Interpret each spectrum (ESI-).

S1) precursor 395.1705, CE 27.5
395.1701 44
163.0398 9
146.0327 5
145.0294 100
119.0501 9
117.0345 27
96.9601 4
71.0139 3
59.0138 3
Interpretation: C20H27O8-; most likely C20H28O8 as [M-H]-. No structure assigned.
Assigned peaks: m/z 395.1701 precursor | m/z 163.0398 C9H7O3- | m/z 145.0294 C9H5O2- | m/z 119.0501 C8H7O- | m/z 117.0345 C8H5O-

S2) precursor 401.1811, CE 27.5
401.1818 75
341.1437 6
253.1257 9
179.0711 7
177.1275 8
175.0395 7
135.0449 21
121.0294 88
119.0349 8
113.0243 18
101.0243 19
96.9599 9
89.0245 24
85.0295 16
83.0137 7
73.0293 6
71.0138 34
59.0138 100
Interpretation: C19H29O9-; most likely C19H30O9 as [M-H]-. No structure assigned.
Assigned peaks: m/z 401.1818 precursor | m/z 179.0711 C10H11O3- | m/z 175.0395 C10H7O3- | m/z 135.0449 C8H7O2- | m/z 121.0294 C7H5O2- | m/z 119.0349 C4H7O4- | m/z 113.0243 C5H5O3- | m/z 101.0243 C4H5O3- | m/z 89.0245 C3H5O3- | m/z 85.0295 C4H5O2- | m/z 83.0137 C4H3O2- | m/z 73.0293 C3H5O2- | m/z 71.0138 C3H3O2- | m/z 59.0138 C2H3O2-

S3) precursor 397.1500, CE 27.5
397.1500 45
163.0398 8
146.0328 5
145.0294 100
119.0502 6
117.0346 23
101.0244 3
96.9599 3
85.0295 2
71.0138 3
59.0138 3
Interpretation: C19H25O9-; most likely C19H26O9 as [M-H]-. No structure assigned.
Assigned peaks: m/z 397.1500 precursor | m/z 163.0398 C9H7O3- | m/z 145.0294 C9H5O2- | m/z 119.0502 C8H7O- | m/z 117.0346 C8H5O-

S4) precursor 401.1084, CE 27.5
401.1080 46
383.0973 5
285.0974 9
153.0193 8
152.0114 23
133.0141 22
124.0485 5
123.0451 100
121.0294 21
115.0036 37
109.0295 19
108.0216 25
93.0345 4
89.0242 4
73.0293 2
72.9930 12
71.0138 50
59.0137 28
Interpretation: Composition C17H21O11-; not identified further.
Assigned peaks: m/z 401.1080 precursor | m/z 285.0974 C13H17O7- | m/z 153.0193 C7H5O4- | m/z 152.0114 C7H4O4-• | m/z 133.0141 C4H5O5- | m/z 123.0451 C7H7O2- | m/z 121.0294 C7H5O2- | m/z 115.0036 C4H3O4- | m/z 109.0295 C6H5O2- | m/z 108.0216 C6H4O2-• | m/z 93.0345 C6H5O- | m/z 89.0242 C3H5O3- | m/z 72.9930 C2HO3- | m/z 71.0138 C3H3O2- | m/z 59.0137 C2H3O2-

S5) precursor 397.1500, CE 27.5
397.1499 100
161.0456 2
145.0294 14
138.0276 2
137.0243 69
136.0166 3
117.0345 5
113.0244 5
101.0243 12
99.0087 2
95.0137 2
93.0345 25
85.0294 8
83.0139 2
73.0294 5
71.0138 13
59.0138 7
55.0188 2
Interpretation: C19H25O9-; most likely C19H26O9 as [M-H]-. No structure assigned. Likely class: Benzene and substituted derivatives.
Candidates for C19H26O9 [M-H]-, with the chance of each: O=C(OCC1OC(OC2CCCCC2O)C(O)C(O)C1O)c1ccc(O)cc1 0.10 | O=C(OC1C(OC2CCCCC2O)OC(CO)C(O)C1O)c1ccc(O)cc1 (in silico) 0.07 | none of these 0.83
Assigned peaks: m/z 397.1499 precursor | m/z 145.0294 C9H5O2- | m/z 137.0243 C7H5O3- | m/z 117.0345 C8H5O- | m/z 113.0244 C5H5O3- | m/z 101.0243 C4H5O3- | m/z 93.0345 C6H5O- | m/z 85.0294 C4H5O2- | m/z 73.0294 C3H5O2- | m/z 71.0138 C3H3O2- | m/z 59.0138 C2H3O2-

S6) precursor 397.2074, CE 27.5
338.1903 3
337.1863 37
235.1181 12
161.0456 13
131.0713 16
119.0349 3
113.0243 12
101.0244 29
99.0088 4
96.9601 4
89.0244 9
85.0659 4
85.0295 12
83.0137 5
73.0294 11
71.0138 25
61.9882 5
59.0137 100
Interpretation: Composition C17H33O10-; not identified further.
Assigned peaks: m/z 337.1863 C15H29O8- | m/z 235.1181 C10H19O6- | m/z 161.0456 C6H9O5- | m/z 131.0713 C6H11O3- | m/z 113.0243 C5H5O3- | m/z 101.0244 C4H5O3- | m/z 89.0244 C3H5O3- | m/z 85.0659 C5H9O- | m/z 85.0295 C4H5O2- | m/z 83.0137 C4H3O2- | m/z 73.0294 C3H5O2- | m/z 71.0138 C3H3O2- | m/z 59.0137 C2H3O2-

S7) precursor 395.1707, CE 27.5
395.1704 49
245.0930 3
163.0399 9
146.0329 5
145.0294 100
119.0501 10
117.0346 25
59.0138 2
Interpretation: C20H27O8-; most likely C20H28O8 as [M-H]-. No structure assigned.
Assigned peaks: m/z 395.1704 precursor | m/z 163.0399 C9H7O3- | m/z 145.0294 C9H5O2- | m/z 119.0501 C8H7O- | m/z 117.0346 C8H5O-

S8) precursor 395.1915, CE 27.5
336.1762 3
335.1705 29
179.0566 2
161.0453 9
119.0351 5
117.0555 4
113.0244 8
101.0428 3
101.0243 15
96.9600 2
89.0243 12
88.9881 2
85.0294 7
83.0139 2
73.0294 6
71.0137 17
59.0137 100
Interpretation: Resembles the [M+HCOO]- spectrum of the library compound (C=CC(CO)C(CCO)CCOC1OC(CO)C(O)C(O)C1O, m/z 381.1766); the precursor differs by +CH2. (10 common, 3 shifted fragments) That gives C16H30O8 ([M+HCOO]-). Likely change: one more CH2 (methylated form or homolog). The formula is firmer than the structure. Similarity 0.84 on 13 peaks.
Assigned peaks: m/z 335.1705 C15H27O8- | m/z 179.0566 C6H11O6- | m/z 161.0453 C6H9O5- | m/z 119.0351 C4H7O4- | m/z 113.0244 C5H5O3- | m/z 101.0243 C4H5O3- | m/z 89.0243 C3H5O3- | m/z 85.0294 C4H5O2- | m/z 83.0139 C4H3O2- | m/z 73.0294 C3H5O2- | m/z 71.0137 C3H3O2- | m/z 59.0137 C2H3O2-

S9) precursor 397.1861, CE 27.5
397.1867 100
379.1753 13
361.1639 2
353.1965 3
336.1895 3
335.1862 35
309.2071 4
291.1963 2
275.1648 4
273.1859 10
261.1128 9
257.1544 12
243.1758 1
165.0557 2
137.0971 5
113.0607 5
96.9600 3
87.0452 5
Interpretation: C20H29O8-; most likely C20H30O8 as [M-H]-. No structure assigned.
Assigned peaks: m/z 397.1867 precursor | m/z 379.1753 C20H27O7- | m/z 353.1965 C19H29O6- | m/z 335.1862 C19H27O5- | m/z 309.2071 C18H29O4- | m/z 291.1963 C18H27O3- | m/z 275.1648 C17H23O3- | m/z 273.1859 C18H25O2- | m/z 261.1128 C15H17O4- | m/z 257.1544 C17H21O2- | m/z 243.1758 C17H23O- | m/z 165.0557 C9H9O3- | m/z 137.0971 C9H13O- | m/z 113.0607 C6H9O2- | m/z 87.0452 C4H7O2-

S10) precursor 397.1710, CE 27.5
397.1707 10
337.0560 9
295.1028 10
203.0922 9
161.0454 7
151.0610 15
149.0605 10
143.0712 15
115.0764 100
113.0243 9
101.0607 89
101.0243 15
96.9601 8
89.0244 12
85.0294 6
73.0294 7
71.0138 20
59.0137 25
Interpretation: C16H29O11-; most likely C16H30O11 as [M-H]-. No structure assigned. Likely class: Saccharolipids.
Assigned peaks: m/z 397.1707 precursor | m/z 295.1028 C11H19O9- | m/z 203.0922 C9H15O5- | m/z 161.0454 C6H9O5- | m/z 151.0610 C5H11O5- | m/z 149.0605 C9H9O2- | m/z 143.0712 C7H11O3- | m/z 115.0764 C6H11O2- | m/z 113.0243 C5H5O3- | m/z 101.0607 C5H9O2- | m/z 101.0243 C4H5O3- | m/z 89.0244 C3H5O3- | m/z 85.0294 C4H5O2- | m/z 73.0294 C3H5O2- | m/z 71.0138 C3H3O2- | m/z 59.0137 C2H3O2-

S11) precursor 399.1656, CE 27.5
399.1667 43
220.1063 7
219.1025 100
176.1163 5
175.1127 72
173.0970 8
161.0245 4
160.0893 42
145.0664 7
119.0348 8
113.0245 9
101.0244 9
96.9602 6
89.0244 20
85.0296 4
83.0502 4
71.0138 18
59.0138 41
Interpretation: C19H28O9, [M-H]-: Hexose + or an isomer (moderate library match). CC1=CC(=O)CC(C)(C)C1(O)C=CC(=O)COC1OC(CO)C(O)C(O)C1O. Belongs to Fatty Acyls. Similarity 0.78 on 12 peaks.
Assigned peaks: m/z 399.1667 precursor | m/z 219.1025 C13H15O3- | m/z 175.1127 C12H15O- | m/z 173.0970 C12H13O- | m/z 160.0893 C11H12O-• | m/z 119.0348 C4H7O4- | m/z 113.0245 C5H5O3- | m/z 101.0244 C4H5O3- | m/z 89.0244 C3H5O3- | m/z 85.0296 C4H5O2- | m/z 71.0138 C3H3O2- | m/z 59.0138 C2H3O2-

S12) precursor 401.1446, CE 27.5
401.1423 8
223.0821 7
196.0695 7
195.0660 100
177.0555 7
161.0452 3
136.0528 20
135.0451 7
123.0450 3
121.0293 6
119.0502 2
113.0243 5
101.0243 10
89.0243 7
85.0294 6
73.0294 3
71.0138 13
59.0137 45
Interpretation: C18H25O10-; most likely C18H26O10 as [M-H]-. No structure assigned.
Assigned peaks: m/z 401.1423 precursor | m/z 223.0821 C8H15O7- | m/z 195.0660 C10H11O4- | m/z 177.0555 C10H9O3- | m/z 136.0528 C8H8O2-• | m/z 135.0451 C8H7O2- | m/z 121.0293 C7H5O2- | m/z 113.0243 C5H5O3- | m/z 101.0243 C4H5O3- | m/z 89.0243 C3H5O3- | m/z 85.0294 C4H5O2- | m/z 71.0138 C3H3O2- | m/z 59.0137 C2H3O2-

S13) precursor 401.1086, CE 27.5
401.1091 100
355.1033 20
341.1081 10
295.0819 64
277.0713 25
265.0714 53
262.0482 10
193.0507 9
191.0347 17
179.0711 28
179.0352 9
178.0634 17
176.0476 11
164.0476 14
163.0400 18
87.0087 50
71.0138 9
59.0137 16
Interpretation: Composition C17H21O11-; not identified further.
Assigned peaks: m/z 401.1091 precursor | m/z 355.1033 C16H19O9- | m/z 295.0819 C14H15O7- | m/z 277.0713 C14H13O6- | m/z 265.0714 C13H13O6- | m/z 262.0482 C13H10O6-• | m/z 193.0507 C10H9O4- | m/z 191.0347 C10H7O4- | m/z 179.0711 C10H11O3- | m/z 179.0352 C9H7O4- | m/z 178.0634 C10H10O3-• | m/z 176.0476 C10H8O3-• | m/z 164.0476 C9H8O3-• | m/z 163.0400 C9H7O3- | m/z 87.0087 C3H3O3- | m/z 71.0138 C3H3O2- | m/z 59.0137 C2H3O2-

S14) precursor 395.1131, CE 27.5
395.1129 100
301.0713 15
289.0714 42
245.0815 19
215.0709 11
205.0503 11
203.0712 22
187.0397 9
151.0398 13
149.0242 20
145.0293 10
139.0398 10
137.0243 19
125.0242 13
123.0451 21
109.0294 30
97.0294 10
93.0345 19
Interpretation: C22H19O7-; most likely C22H20O7 as [M-H]-. No structure assigned.
Assigned peaks: m/z 395.1129 precursor | m/z 301.0713 C16H13O6- | m/z 289.0714 C15H13O6- | m/z 245.0815 C14H13O4- | m/z 215.0709 C13H11O3- | m/z 205.0503 C11H9O4- | m/z 203.0712 C12H11O3- | m/z 187.0397 C11H7O3- | m/z 151.0398 C8H7O3- | m/z 149.0242 C8H5O3- | m/z 145.0293 C9H5O2- | m/z 139.0398 C7H7O3- | m/z 137.0243 C7H5O3- | m/z 125.0242 C6H5O3- | m/z 123.0451 C7H7O2- | m/z 109.0294 C6H5O2- | m/z 97.0294 C5H5O2- | m/z 93.0345 C6H5O-

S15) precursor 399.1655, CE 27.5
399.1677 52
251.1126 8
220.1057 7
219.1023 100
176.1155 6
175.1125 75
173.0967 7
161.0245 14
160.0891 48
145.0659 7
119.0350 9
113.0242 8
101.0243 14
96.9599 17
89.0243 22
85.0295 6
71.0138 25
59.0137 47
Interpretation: [M-H]- of C19H28O9. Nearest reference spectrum Hexose +, CC1=CC(=O)CC(C)(C)C1(O)C=CC(=O)COC1OC(CO)C(O)C(O)C1O; the fit is partial, so an isomer is as likely. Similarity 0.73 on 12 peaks.
Assigned peaks: m/z 399.1677 precursor | m/z 219.1023 C13H15O3- | m/z 175.1125 C12H15O- | m/z 173.0967 C12H13O- | m/z 160.0891 C11H12O-• | m/z 119.0350 C4H7O4- | m/z 113.0242 C5H5O3- | m/z 101.0243 C4H5O3- | m/z 89.0243 C3H5O3- | m/z 85.0295 C4H5O2- | m/z 71.0138 C3H3O2- | m/z 59.0137 C2H3O2-

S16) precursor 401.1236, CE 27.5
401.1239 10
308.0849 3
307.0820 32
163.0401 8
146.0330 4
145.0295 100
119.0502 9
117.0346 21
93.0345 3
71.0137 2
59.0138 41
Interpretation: C21H21O8-; most likely C21H22O8 as [M-H]-. No structure assigned.
Assigned peaks: m/z 401.1239 precursor | m/z 307.0820 C15H15O7- | m/z 163.0401 C9H7O3- | m/z 145.0295 C9H5O2- | m/z 119.0502 C8H7O- | m/z 117.0346 C8H5O- | m/z 59.0138 C2H3O2-

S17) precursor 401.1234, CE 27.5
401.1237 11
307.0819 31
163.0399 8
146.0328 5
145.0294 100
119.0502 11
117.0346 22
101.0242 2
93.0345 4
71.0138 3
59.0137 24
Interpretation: C21H21O8-; most likely C21H22O8 as [M-H]-. No structure assigned.
Assigned peaks: m/z 401.1237 precursor | m/z 307.0819 C15H15O7- | m/z 163.0399 C9H7O3- | m/z 145.0294 C9H5O2- | m/z 119.0502 C8H7O- | m/z 117.0346 C8H5O- | m/z 59.0137 C2H3O2-

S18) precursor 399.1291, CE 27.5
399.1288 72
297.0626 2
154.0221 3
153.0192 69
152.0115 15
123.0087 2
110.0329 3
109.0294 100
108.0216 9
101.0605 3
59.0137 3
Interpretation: C18H23O10-; most likely C18H24O10 as [M-H]-. No structure assigned.
Assigned peaks: m/z 399.1288 precursor | m/z 153.0192 C7H5O4- | m/z 152.0115 C7H4O4-• | m/z 109.0294 C6H5O2-

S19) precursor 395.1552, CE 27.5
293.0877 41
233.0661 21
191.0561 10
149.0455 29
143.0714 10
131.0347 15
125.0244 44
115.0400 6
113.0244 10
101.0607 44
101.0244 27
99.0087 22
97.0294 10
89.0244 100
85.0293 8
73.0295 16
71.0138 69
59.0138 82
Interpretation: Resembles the [M-H]- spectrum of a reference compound (CC(C)=CCc1cc(OC2OC(COC3OCC(O)(CO)C3O)C(O)C(O)C2O)ccc1O, m/z 471.1872); the precursor differs by -C6H4. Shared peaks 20, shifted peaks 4. That gives C16H28O11 ([M-H]-). The link is tentative.
Assigned peaks: m/z 293.0877 C11H17O9- | m/z 233.0661 C9H13O7- | m/z 191.0561 C7H11O6- | m/z 149.0455 C5H9O5- | m/z 131.0347 C5H7O4- | m/z 125.0244 C6H5O3- | m/z 115.0400 C5H7O3- | m/z 113.0244 C5H5O3- | m/z 101.0607 C5H9O2- | m/z 101.0244 C4H5O3- | m/z 99.0087 C4H3O3- | m/z 97.0294 C5H5O2- | m/z 89.0244 C3H5O3- | m/z 85.0293 C4H5O2- | m/z 73.0295 C3H5O2- | m/z 71.0138 C3H3O2- | m/z 59.0138 C2H3O2-

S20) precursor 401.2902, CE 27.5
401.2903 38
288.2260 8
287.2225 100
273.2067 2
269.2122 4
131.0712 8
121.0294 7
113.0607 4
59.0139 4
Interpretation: Best ion formula, uncertain: C22H41O6-.
Assigned peaks: m/z 401.2903 precursor | m/z 287.2225 C16H31O4- | m/z 131.0712 C6H11O3- | m/z 121.0294 C7H5O2- | m/z 113.0607 C6H9O2-

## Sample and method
Source given for the study: Salix chienii
Mass spectrometer: Q Exactive
Project: Reference metabolome of Salix chienii, several tissues, redundant spectra removed
